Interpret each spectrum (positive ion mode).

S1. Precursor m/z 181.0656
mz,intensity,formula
181.0658,100,C8H14NaOS+ precursor
163.1120,3,
141.0733,4,C8H13S+ (loss of HNaO)
138.0446,3,
135.1165,2,
133.0684,4,C6H13OS+ (loss of C2HNa)
123.0804,7,C8H11O+ (loss of H3NaS)
121.1012,13,
117.0736,6,C6H13S+ (loss of C2HNaO)
116.0019,3,
111.9683,5,
109.1012,2,C8H13+ (loss of HNaOS)
107.0857,6,C8H11+ (loss of H3NaOS)
103.0576,16,C5H11S+ (loss of C3H3NaO)
97.9915,5,
95.0854,1,C7H11+ (loss of CH3NaOS)
93.0698,3,C7H9+ (loss of CH5NaOS)
81.0700,3,C6H9+ (loss of C2H5NaOS)
75.0266,10,C3H7S+ (loss of C5H7NaO)
69.0703,5,C5H9+ (loss of C3H5NaOS)
61.0111,26,C2H5S+ (loss of C6H9NaO)
56.9653,6,
Result: The ion is C8H14NaOS+. Another ion of the same compound would help confirm this. Estimated probability 0.92. Eluted at 2.0 min.

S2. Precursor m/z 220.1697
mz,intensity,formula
220.1699,100,C14H22NO+ precursor
205.1463,20,C13H19NO+•
202.1591,24,C14H20N+ (loss of H2O)
192.1383,15,C12H18NO+ (loss of C2H4)
191.1305,21,C12H17NO+•
190.1228,5,C12H16NO+ (loss of C2H6)
179.1261,3,
178.1228,62,C11H16NO+ (loss of C3H6)
177.1146,6,
176.1069,4,C11H14NO+ (loss of C3H8)
164.1071,16,C10H14NO+ (loss of C4H8)
160.1123,3,C11H14N+ (loss of C3H8O)
150.0915,7,C9H12NO+ (loss of C5H10)
136.0758,3,C8H10NO+ (loss of C6H12)
Result: Likely formula C14H21NO ([M+H]+, ion C14H22NO+). Estimated probability 0.85. Eluted at 2.0 min.

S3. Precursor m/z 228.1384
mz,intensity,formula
228.1385,100,C15H18NO+ precursor
213.1140,3,
212.1072,3,C14H14NO+ (loss of CH4)
211.1134,3,
210.1281,18,C15H16N+ (loss of H2O)
200.1065,5,C13H14NO+ (loss of C2H4)
199.1121,16,C14H15O+ (loss of CH3N)
193.1225,2,
187.0946,2,
186.0915,36,C12H12NO+ (loss of C3H6)
163.9404,2,
159.0807,2,C11H11O+ (loss of C4H7N)
151.1120,5,C10H15O+ (loss of C5H3N)
147.1166,5,C11H15+ (loss of C4H3NO)
123.1168,2,C9H15+ (loss of C6H3NO)
119.0855,2,C9H11+ (loss of C6H7NO)
101.0597,2,
95.0856,2,C7H11+ (loss of C8H7NO)
70.0655,4,C4H8N+ (loss of C11H10O)
Result: Likely formula C15H17NO ([M+H]+, ion C15H18NO+). Estimated probability 0.76. Eluted at 2.1 min.

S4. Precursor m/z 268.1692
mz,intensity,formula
268.1695,100,C18H22NO+ precursor
254.1505,2,
253.1462,18,C17H19NO+•
252.1382,1,C17H18NO+ (loss of CH4)
240.1376,2,C16H18NO+ (loss of C2H4)
239.1306,3,C16H17NO+•
226.1226,4,C15H16NO+ (loss of C3H6)
200.1070,4,C13H14NO+ (loss of C5H8)
189.1308,1,
187.0948,2,
186.0914,23,C12H12NO+ (loss of C6H10)
175.1154,2,
171.0679,1,
111.1167,1,C8H15+ (loss of C10H7NO)
97.1012,2,C7H13+ (loss of C11H9NO)
95.0856,1,C7H11+ (loss of C11H11NO)
83.0857,1,C6H11+ (loss of C12H11NO)
69.0702,3,C5H9+ (loss of C13H13NO)
55.0548,1,C4H7+
Result: The ion is C18H22NO+. Estimated probability 0.99. Eluted at 2.1 min.

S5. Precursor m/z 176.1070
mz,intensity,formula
176.1073,100,C11H14NO+ precursor
161.0836,26,C10H11NO+•
160.0762,1,C10H10NO+ (loss of CH4)
159.1003,2,
158.0966,37,C11H12N+ (loss of H2O)
146.9614,2,
134.0964,12,C9H12N+ (loss of C2H2O)
131.0855,2,C10H11+ (loss of CH3NO)
128.9506,3,
125.0026,4,
83.0857,2,C6H11+ (loss of C5H3NO)
69.0702,3,C5H9+ (loss of C6H5NO)
57.0704,2,C4H9+ (loss of C7H5NO)
Result: The ion is C11H14NO+. Estimated probability 1.00. Eluted at 2.1 min.

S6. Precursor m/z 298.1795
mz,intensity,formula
298.1797,100,C19H24NO2+ precursor
281.1731,4,
280.1694,46,C19H22NO+ (loss of H2O)
267.1616,11,C18H21NO+•
262.1589,2,C19H20N+ (loss of 2 H2O)
254.1540,9,C17H20NO+ (loss of C2H4O)
252.1741,5,C18H22N+ (loss of CH2O2)
252.1383,2,C17H18NO+ (loss of C2H6O)
240.1384,18,C16H18NO+ (loss of C3H6O)
238.1588,3,C17H20N+ (loss of C2H4O2)
238.1229,5,C16H16NO+ (loss of C3H8O)
226.1229,7,C15H16NO+ (loss of C4H8O)
210.1279,3,C15H16N+ (loss of C4H8O2)
162.1275,2,C11H16N+ (loss of C8H8O2)
Result: The ion is C19H24NO2+. Estimated probability 1.00. Eluted at 2.1 min.

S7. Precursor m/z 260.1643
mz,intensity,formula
260.1647,63,C16H22NO2+ precursor
245.1774,58,
243.1380,23,C16H19O2+ (loss of NH3)
242.1540,89,C16H20NO+ (loss of H2O)
232.1698,10,C15H22NO+ (loss of CO)
231.1618,42,C15H21NO+•
225.1279,16,C16H17O+ (loss of H2O + NH3)
224.1438,19,C16H18N+ (loss of 2 H2O)
218.1542,73,C14H20NO+ (loss of C2H2O)
217.1475,10,
214.1225,13,C14H16NO+ (loss of C2H6O)
204.1384,29,C13H18NO+ (loss of C3H4O)
201.1105,8,
201.0911,15,C13H13O2+ (loss of C3H9N)
200.1070,100,C13H14NO+ (loss of C3H8O)
199.1118,30,C14H15O+ (loss of C2H7NO)
185.0962,15,C13H13O+ (loss of C3H9NO)
173.0960,8,C12H13O+ (loss of C4H9NO)
159.0806,12,C11H11O+ (loss of C5H11NO)
84.0810,8,C5H10N+ (loss of C11H12O2)
70.0655,18,C4H8N+ (loss of C12H14O2)
58.0656,11,C3H8N+
Result: Likely formula C16H21NO2 ([M+H]+, ion C16H22NO2+). Estimated probability 0.85. Eluted at 2.1 min.

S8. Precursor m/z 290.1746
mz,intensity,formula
290.1763,49,C17H24NO3+ precursor
259.1520,8,
258.1488,100,C16H20NO2+ (loss of CH4O)
241.1420,5,
240.1384,74,C16H18NO+ (loss of CH6O2)
230.1541,26,C15H20NO+ (loss of C2H4O2)
216.1022,9,C13H14NO2+ (loss of C4H10O)
212.1435,19,C15H18N+ (loss of C2H6O3)
198.1280,5,C14H16N+ (loss of C3H8O3)
198.0914,6,
145.0649,8,C10H9O+ (loss of C7H15NO2)
117.0699,8,C9H9+ (loss of C8H15NO3)
Result: The ion is C17H24NO3+. Estimated probability 1.00. Eluted at 2.2 min.

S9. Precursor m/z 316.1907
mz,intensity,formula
316.1916,100,C19H26NO3+ precursor
311.0828,24,
299.1835,8,
298.1798,62,C19H24NO2+ (loss of H2O)
293.0729,12,
285.1680,6,
284.1642,61,C18H22NO2+ (loss of CH4O)
281.1747,4,
280.1693,34,C19H22NO+ (loss of 2 H2O)
270.1851,14,C18H24NO+ (loss of CH2O2)
267.1587,3,
266.1539,18,C18H20NO+ (loss of CH6O2)
256.1695,9,C17H22NO+ (loss of C2H4O2)
252.1746,10,C18H22N+ (loss of CH2O2 + H2O)
238.1589,9,C17H20N+ (loss of C2H6O3)
224.1446,4,C16H18N+ (loss of C3H8O3)
160.0764,3,C10H10NO+ (loss of C9H16O2)
134.0684,13,
133.0649,55,C9H9O+ (loss of C10H17NO2)
102.0919,3,C5H12NO+
69.0340,4,C4H5O+
56.9654,3,
Result: The ion is C19H26NO3+. Estimated probability 0.99. Eluted at 2.2 min.

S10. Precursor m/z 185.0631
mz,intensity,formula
125.0057,100,C6H5OS+ (loss of C3H8O)
97.0107,10,C5H5S+ (loss of C4H8O2)
Result: Likely formula C9H12O2S ([M+H]+, ion C9H13O2S+). Estimated probability 0.90. Eluted at 2.2 min.

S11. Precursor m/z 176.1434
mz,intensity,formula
176.1435,100,C12H18N+ precursor
161.0837,4,
158.0966,5,
152.9897,1,
148.1121,18,C10H14N+ (loss of C2H4)
146.9616,2,
146.0964,1,C10H12N+ (loss of C2H6)
134.0965,12,C9H12N+ (loss of C3H6)
132.0808,2,C9H10N+ (loss of C3H8)
128.9511,2,
125.0026,2,
124.1205,1,
123.1167,3,C9H15+ (loss of C3H3N)
120.0809,2,C8H10N+ (loss of C4H8)
95.0856,2,C7H11+ (loss of C5H7N)
93.0700,1,C7H9+ (loss of C5H9N)
82.0734,1,
81.0701,4,C6H9+ (loss of C6H9N)
79.0016,1,
76.9282,1,
69.0702,2,C5H9+ (loss of C7H9N)
67.0545,1,C5H7+ (loss of C7H11N)
Result: The ion is C12H18N+. Estimated probability 0.99. Eluted at 2.2 min.

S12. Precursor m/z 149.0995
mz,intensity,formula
149.0997,92,C7H17OS+ precursor
107.0526,30,C4H11OS+ (loss of C3H6)
93.0369,100,C3H9OS+ (loss of C4H8)
79.0214,10,C2H7OS+ (loss of C5H10)
75.0266,8,C3H7S+ (loss of C4H10O)
71.0858,30,C5H11+ (loss of C2H6OS)
65.0060,12,CH5OS+ (loss of C6H12)
57.0704,89,C4H9+ (loss of C3H8OS)
56.9653,5,
55.0548,11,C4H7+ (loss of C3H10OS)
Result: Likely formula C7H16OS ([M+H]+, ion C7H17OS+). Estimated probability 0.96. Eluted at 2.2 min.

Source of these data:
Source given for the study: environmental samples
Mass spectrometer: Q Exactive
Preparation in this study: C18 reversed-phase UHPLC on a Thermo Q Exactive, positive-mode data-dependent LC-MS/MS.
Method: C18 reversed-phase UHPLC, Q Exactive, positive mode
Data set: EMP 500 Metabolomics
Accession: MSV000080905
